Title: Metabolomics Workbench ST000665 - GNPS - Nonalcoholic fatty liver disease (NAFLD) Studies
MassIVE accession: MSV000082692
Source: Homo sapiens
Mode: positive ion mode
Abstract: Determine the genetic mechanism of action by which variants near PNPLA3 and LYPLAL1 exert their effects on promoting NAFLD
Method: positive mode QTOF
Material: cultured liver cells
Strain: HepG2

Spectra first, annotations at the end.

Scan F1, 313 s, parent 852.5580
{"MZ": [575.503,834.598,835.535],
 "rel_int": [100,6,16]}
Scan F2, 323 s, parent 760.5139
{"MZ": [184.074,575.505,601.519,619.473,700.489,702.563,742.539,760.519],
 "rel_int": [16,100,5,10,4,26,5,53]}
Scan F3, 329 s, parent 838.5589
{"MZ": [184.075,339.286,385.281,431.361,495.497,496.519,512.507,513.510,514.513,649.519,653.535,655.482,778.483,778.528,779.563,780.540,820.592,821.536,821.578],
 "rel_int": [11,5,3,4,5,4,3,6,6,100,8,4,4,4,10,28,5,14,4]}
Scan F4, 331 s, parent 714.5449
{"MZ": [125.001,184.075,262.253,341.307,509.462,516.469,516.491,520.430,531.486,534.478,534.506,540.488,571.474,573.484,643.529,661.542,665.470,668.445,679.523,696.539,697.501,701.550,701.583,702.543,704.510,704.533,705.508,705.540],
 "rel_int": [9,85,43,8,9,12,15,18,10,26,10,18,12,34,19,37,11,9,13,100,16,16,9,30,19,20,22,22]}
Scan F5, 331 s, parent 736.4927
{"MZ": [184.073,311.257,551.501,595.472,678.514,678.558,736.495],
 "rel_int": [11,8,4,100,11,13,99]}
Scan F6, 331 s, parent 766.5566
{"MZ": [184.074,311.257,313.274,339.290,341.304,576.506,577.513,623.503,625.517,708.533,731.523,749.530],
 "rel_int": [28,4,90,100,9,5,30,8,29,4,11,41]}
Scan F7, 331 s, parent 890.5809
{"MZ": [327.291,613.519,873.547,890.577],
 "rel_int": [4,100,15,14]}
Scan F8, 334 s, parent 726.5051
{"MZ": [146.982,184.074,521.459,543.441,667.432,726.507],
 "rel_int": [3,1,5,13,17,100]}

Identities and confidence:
F1 (852.5580): Level 3: PI 34:2 | C43H79O13P | [M+NH4]+.
Peak assignments: 835.535: C43H80O13P+ (loss of NH3); 575.503: C37H67O4+
F2 (760.5139): phosphatidylserine; PS 34:2; C40H74NO10P; [M+H]+.
Peak assignments: 760.519: C40H75NO10P+ precursor; 700.489: C38H71NO8P+ (loss of C2H4O2); 601.519: C39H69O4+ (loss of CH6NO6P); 575.505: C37H67O4+ (loss of C3H8NO6P)
F3 (838.5589): Level 3: PG 40:7 | C46H77O10P | [M+NH4]+.
Peak assignments: 821.536: C46H78O10P+ (loss of NH3); 653.535: C39H73O7+ (loss of C7H8NO3P)
F4 (714.5449): Lipid: PC O-32:3 (C40H76NO7P, [M+H]+).
Peak assignments: 571.474: C37H63O4+ (loss of C3H14NO3P); 534.506: C38H64N+ (loss of C2H13O7P); 341.307: C21H41O3+; 262.253: C18H32N+; 184.075: C12H10NO+
F5 (736.4927): Ion formula C41H71NO8P+; adduct and structure open. Class: Glycerophospholipids. Estimated probability 0.99.
Peak assignments: 736.495: C41H71NO8P+ precursor; 595.472: C39H63O4+ (loss of C2H8NO4P); 551.501: C35H67O4+ (loss of C6H4NO4P); 311.257: C19H35O3+; 184.073: C5H15NO4P+
F6 (766.5566): Ion formula C40H81NO10P+; adduct and structure open. Class: Glycerophospholipids.
Peak assignments: 749.530: C40H78O10P+ (loss of NH3); 731.523: C40H76O9P+ (loss of H2O + NH3); 625.517: C34H74O7P+ (loss of C6H7NO3); 623.503: C34H72O7P+ (loss of C6H9NO3); 341.304: C21H41O3+; 339.290: C21H39O3+; 313.274: C19H37O3+; 311.257: C19H35O3+; 184.074: C5H15NO4P+
F7 (890.5809): Likely formula C46H81O13P ([M+NH4]+, ion C46H85NO13P+). Class: Glycerophospholipids.
Peak assignments: 890.577: C46H85NO13P+ precursor; 873.547: C46H82O13P+ (loss of NH3); 613.519: C40H69O4+; 327.291: C20H39O3+
F8 (726.5051): Lipid PC 30:1 (C38H74NO8P, [M+Na]+); chains and positions are not fixed. Estimated probability 0.98.
Peak assignments: 726.507: C38H74NNaO8P+ precursor; 667.432: C35H65NaO8P+ (loss of C3H9N); 521.459: C33H61O4+; 146.982: C2H5NaO4P+
